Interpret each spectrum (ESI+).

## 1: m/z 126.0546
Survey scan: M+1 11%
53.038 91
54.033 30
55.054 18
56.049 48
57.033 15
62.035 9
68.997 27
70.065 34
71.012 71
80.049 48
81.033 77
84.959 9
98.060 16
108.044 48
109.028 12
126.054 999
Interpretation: Fragment formulas: 81.033 C5H5O+, 53.038 C4H5+. Ion C6H8NO2+, likely [M+H]+ of C6H7NO2; structure open. (p = 0.99). Retention time: 1.7 min. Collision energy 35.
Structure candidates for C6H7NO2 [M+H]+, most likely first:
  2-methyl-4H-1,4-oxazepin-5-one, CC1=CNC(=O)C=CO1, p=6%
  Cc1occc(=O)c1N (in silico), p=4%
  Cc1c(N)occc1=O (in silico), p=3%
  none of these, p=87%

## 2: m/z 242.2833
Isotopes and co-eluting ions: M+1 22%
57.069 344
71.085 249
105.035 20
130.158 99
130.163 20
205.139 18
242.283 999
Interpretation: Assigned ions: 71.085 C5H11+, 57.069 C4H9+. Ion formula C16H36N+; adduct and structure open. Likely class: Organonitrogen compounds. (p = 1.00). Retention time: 2.2 min. Collision energy 35.

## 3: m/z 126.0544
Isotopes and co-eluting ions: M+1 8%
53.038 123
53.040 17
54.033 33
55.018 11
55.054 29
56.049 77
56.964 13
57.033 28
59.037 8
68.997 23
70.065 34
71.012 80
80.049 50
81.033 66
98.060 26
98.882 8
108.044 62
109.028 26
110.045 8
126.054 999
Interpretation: Fragments: 81.033 C5H5O+, 71.012 C3H3O2+, 56.049 C3H6N+, 53.038 C4H5+. Ion C6H8NO2+, likely [M+H]+ of C6H7NO2; structure open. (p = 0.99). Retention time: 1.7 min. Collision energy 35.
Structure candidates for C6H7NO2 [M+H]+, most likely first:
  2-methyl-4H-1,4-oxazepin-5-one, CC1=CNC(=O)C=CO1, p=6%
  Cc1occc(=O)c1N (in silico), p=4%
  Cc1c(N)occc1=O (in silico), p=3%
  none of these, p=87%

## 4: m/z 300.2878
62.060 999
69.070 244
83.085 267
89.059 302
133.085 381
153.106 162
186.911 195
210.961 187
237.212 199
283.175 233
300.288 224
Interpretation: Fragment formulas: 83.085 C6H11+, 69.070 C5H9+, 62.060 C2H8NO+. N-acylethanolamine; NAE 16:0; C18H37NO2; [M+H]+. Retention time: 1.9 min. Collision energy 35.

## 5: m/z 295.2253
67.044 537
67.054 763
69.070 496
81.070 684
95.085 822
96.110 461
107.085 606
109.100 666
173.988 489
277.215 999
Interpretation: Fragments: 277.215 C18H29O2+, 95.085 C7H11+, 81.070 C6H9+, 67.054 C5H7+. Ion formula C18H31O3+; adduct and structure open. (p = 1.00). Retention time: 1.9 min. Collision energy 35.

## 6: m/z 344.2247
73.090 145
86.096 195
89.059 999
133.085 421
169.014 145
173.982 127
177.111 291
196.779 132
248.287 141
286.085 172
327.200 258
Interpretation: Fragment formulas: 177.111 C8H17O4+, 133.085 C6H13O3+, 89.059 C4H9O2+. heptaethylene glycol, OCCOCCOCCOCCOCCOCCOCCO or a close isomer (C14H30O8, [M+NH4]+). Likely class: Organooxygen compounds. (p = 0.92). Retention time: 1.9 min. Collision energy 35.
Structure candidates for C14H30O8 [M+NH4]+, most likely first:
  heptaethylene glycol, OCCOCCOCCOCCOCCOCCOCCO, p=45%
  none of these, p=55%

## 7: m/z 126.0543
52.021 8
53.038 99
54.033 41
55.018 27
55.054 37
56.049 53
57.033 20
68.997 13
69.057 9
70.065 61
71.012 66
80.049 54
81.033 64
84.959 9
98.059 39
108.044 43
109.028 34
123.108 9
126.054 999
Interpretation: Peaks explained: 81.033 C5H5O+, 71.012 C3H3O2+, 53.038 C4H5+. Ion formula C6H8NO2+; adduct and structure open. (p = 1.00). Retention time: 2.2 min. Collision energy 35.

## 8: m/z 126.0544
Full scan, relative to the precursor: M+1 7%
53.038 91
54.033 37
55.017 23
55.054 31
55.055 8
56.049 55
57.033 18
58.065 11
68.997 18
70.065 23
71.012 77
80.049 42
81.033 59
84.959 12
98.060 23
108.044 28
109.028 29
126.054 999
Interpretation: Fragment formulas: 81.033 C5H5O+, 71.012 C3H3O2+, 56.049 C3H6N+, 53.038 C4H5+. Ion C6H8NO2+, likely [M+H]+ of C6H7NO2; structure open. (p = 0.99). Retention time: 1.6 min. Collision energy 35.
Structure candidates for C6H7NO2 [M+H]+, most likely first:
  2-methyl-4H-1,4-oxazepin-5-one, CC1=CNC(=O)C=CO1, p=6%
  Cc1occc(=O)c1N (in silico), p=4%
  Cc1c(N)occc1=O (in silico), p=3%
  none of these, p=87%

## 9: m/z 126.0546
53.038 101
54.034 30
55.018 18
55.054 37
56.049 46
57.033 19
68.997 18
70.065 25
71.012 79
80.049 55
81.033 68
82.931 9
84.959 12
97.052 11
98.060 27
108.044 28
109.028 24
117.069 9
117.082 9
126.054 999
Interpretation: Main product ions: 81.033 C5H5O+, 80.049 C5H6N+, 71.012 C3H3O2+, 53.038 C4H5+. Ion C6H8NO2+, likely [M+H]+ of C6H7NO2; structure open. (p = 0.99). Retention time: 2.0 min. Collision energy 35.
Structure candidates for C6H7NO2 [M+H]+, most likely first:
  2-methyl-4H-1,4-oxazepin-5-one, CC1=CNC(=O)C=CO1, p=6%
  Cc1occc(=O)c1N (in silico), p=4%
  Cc1c(N)occc1=O (in silico), p=3%
  none of these, p=87%

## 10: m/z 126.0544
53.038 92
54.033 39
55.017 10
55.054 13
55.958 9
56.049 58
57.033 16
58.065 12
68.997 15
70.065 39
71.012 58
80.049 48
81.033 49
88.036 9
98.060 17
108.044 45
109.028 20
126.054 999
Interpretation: Peaks explained: 108.044 C6H6NO+, 81.033 C5H5O+, 80.049 C5H6N+, 71.012 C3H3O2+, 56.049 C3H6N+, 53.038 C4H5+. Ion C6H8NO2+, likely [M+H]+ of C6H7NO2; structure open. (p = 0.99). Retention time: 1.9 min. Collision energy 35.
Structure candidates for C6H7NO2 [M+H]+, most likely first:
  2-methyl-4H-1,4-oxazepin-5-one, CC1=CNC(=O)C=CO1, p=6%
  Cc1occc(=O)c1N (in silico), p=4%
  Cc1c(N)occc1=O (in silico), p=3%
  none of these, p=87%

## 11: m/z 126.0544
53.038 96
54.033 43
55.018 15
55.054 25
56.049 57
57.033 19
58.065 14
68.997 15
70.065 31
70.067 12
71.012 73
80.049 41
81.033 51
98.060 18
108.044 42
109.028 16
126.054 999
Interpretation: Fragments: 81.033 C5H5O+, 71.012 C3H3O2+, 56.049 C3H6N+, 53.038 C4H5+. Ion C6H8NO2+, likely [M+H]+ of C6H7NO2; structure open. (p = 0.99). Retention time: 2.1 min. Collision energy 35.
Structure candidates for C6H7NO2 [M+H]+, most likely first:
  2-methyl-4H-1,4-oxazepin-5-one, CC1=CNC(=O)C=CO1, p=6%
  Cc1occc(=O)c1N (in silico), p=4%
  Cc1c(N)occc1=O (in silico), p=3%
  none of these, p=87%

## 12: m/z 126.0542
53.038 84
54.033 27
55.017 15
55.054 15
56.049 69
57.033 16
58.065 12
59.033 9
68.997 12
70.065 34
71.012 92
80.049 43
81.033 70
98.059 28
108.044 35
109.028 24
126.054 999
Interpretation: Peaks explained: 71.012 C3H3O2+, 53.038 C4H5+. Ion C6H8NO2+, likely [M+H]+ of C6H7NO2; structure open. (p = 0.99). Retention time: 2.1 min. Collision energy 35.
Structure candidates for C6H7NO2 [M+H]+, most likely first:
  2-methyl-4H-1,4-oxazepin-5-one, CC1=CNC(=O)C=CO1, p=6%
  Cc1occc(=O)c1N (in silico), p=4%
  Cc1c(N)occc1=O (in silico), p=3%
  none of these, p=87%

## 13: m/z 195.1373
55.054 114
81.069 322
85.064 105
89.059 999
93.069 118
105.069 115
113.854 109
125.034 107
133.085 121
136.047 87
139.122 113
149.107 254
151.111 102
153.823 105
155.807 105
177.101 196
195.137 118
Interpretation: Assigned ions: 105.069 C8H9+, 93.069 C7H9+, 81.069 C6H9+. Ion formula C12H19O2+; adduct and structure open. (p = 0.99). Retention time: 2.2 min. Collision energy 35.
Structure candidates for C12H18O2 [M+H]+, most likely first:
  Sedanolide, CCCCC1OC(=O)C2=CCCCC21, p=38%
  13-oxabicyclo[10.1.0]trideca-4,8-dien-2-ol, OC1CC=CCCC=CCCC2OC12, p=8%
  13-oxabicyclo[10.1.0]trideca-5,9-dien-2-ol, OC1CCC=CCCC=CCC2OC12, p=8%
  none of these, p=46%

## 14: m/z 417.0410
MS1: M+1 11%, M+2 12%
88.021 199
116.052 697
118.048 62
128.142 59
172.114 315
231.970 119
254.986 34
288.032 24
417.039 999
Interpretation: Unknown. Retention time: 1.6 min. Collision energy 35.

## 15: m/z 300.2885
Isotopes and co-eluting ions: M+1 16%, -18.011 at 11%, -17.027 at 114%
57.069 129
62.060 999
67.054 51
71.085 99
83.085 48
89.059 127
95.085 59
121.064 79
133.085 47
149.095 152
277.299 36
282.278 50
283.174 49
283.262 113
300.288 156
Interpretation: Losses: H3N (ammonia) to 283.262. [M+H]+ of Palmitoylethanolamide (C18H37NO2); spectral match. CCCCCCCCCCCCCCCC(=O)NCCO The spectrum does not place double bonds or branches. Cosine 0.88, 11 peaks. Retention time: 1.8 min. Collision energy 35.

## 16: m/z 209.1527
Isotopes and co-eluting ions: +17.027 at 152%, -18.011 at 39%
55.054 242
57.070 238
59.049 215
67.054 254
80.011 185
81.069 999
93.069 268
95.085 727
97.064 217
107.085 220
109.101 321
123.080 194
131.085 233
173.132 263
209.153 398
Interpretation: Fragment formulas: 173.132 C13H17+, 109.101 C8H13+, 95.085 C7H11+, 93.069 C7H9+, 81.069 C6H9+, 67.054 C5H7+. Ion formula C13H21O2+; adduct and structure open. (p = 1.00). Retention time: 1.8 min. Collision energy 35.

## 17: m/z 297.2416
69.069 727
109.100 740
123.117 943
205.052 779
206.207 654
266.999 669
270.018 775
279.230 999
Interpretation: Fragments: 279.230 C18H31O2+, 123.117 C9H15+. Ion formula C18H33O3+; adduct and structure open. (p = 0.94). Retention time: 1.7 min. Collision energy 35.

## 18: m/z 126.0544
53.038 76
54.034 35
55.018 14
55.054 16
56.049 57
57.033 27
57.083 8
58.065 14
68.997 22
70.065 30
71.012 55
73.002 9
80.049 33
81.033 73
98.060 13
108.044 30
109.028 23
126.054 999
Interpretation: Main product ions: 81.033 C5H5O+, 53.038 C4H5+. Ion C6H8NO2+, likely [M+H]+ of C6H7NO2; structure open. (p = 0.99). Retention time: 2.0 min. Collision energy 35.
Structure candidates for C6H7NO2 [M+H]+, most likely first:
  2-methyl-4H-1,4-oxazepin-5-one, CC1=CNC(=O)C=CO1, p=6%
  Cc1occc(=O)c1N (in silico), p=4%
  Cc1c(N)occc1=O (in silico), p=3%
  none of these, p=87%

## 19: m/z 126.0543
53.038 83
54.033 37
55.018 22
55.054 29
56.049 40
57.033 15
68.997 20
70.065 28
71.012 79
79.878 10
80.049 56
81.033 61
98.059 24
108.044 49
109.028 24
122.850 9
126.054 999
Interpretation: Main product ions: 71.012 C3H3O2+, 53.038 C4H5+. Ion C6H8NO2+, likely [M+H]+ of C6H7NO2; structure open. (p = 0.99). Retention time: 1.8 min. Collision energy 35.
Structure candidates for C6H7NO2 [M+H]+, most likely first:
  2-methyl-4H-1,4-oxazepin-5-one, CC1=CNC(=O)C=CO1, p=6%
  Cc1occc(=O)c1N (in silico), p=4%
  Cc1c(N)occc1=O (in silico), p=3%
  none of these, p=87%

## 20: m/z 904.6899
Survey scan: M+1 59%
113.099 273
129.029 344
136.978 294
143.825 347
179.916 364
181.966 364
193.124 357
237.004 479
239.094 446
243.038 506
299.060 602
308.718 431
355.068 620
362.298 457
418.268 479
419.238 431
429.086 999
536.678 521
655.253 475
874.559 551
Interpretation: Not annotated. Retention time: 1.6 min. Collision energy 35.

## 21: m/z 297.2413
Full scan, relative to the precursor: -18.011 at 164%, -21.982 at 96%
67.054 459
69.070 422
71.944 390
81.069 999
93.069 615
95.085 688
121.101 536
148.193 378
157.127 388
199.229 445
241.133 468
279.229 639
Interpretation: Ion formula C18H33O3+; adduct and structure open. (p = 1.00). Retention time: 1.8 min. Collision energy 35.

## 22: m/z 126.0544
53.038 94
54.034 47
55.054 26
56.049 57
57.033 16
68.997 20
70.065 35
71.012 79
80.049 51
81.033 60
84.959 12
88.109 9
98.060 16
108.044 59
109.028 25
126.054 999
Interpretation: Assigned ions: 71.012 C3H3O2+, 53.038 C4H5+. Ion C6H8NO2+, likely [M+H]+ of C6H7NO2; structure open. (p = 0.99). Retention time: 1.9 min. Collision energy 35.
Structure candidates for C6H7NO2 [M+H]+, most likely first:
  2-methyl-4H-1,4-oxazepin-5-one, CC1=CNC(=O)C=CO1, p=6%
  Cc1occc(=O)c1N (in silico), p=4%
  Cc1c(N)occc1=O (in silico), p=3%
  none of these, p=87%

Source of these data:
Organism or sample type: Homo sapiens
Instrument: Obitrap ID-X Tribrid
Sample: material: tibial bone; time: 834 days post-mortem; decomposition stage: Skeletonised; method: HILIC, positive ESI, metabolomics; clinical group: deceased body donor
Dataset: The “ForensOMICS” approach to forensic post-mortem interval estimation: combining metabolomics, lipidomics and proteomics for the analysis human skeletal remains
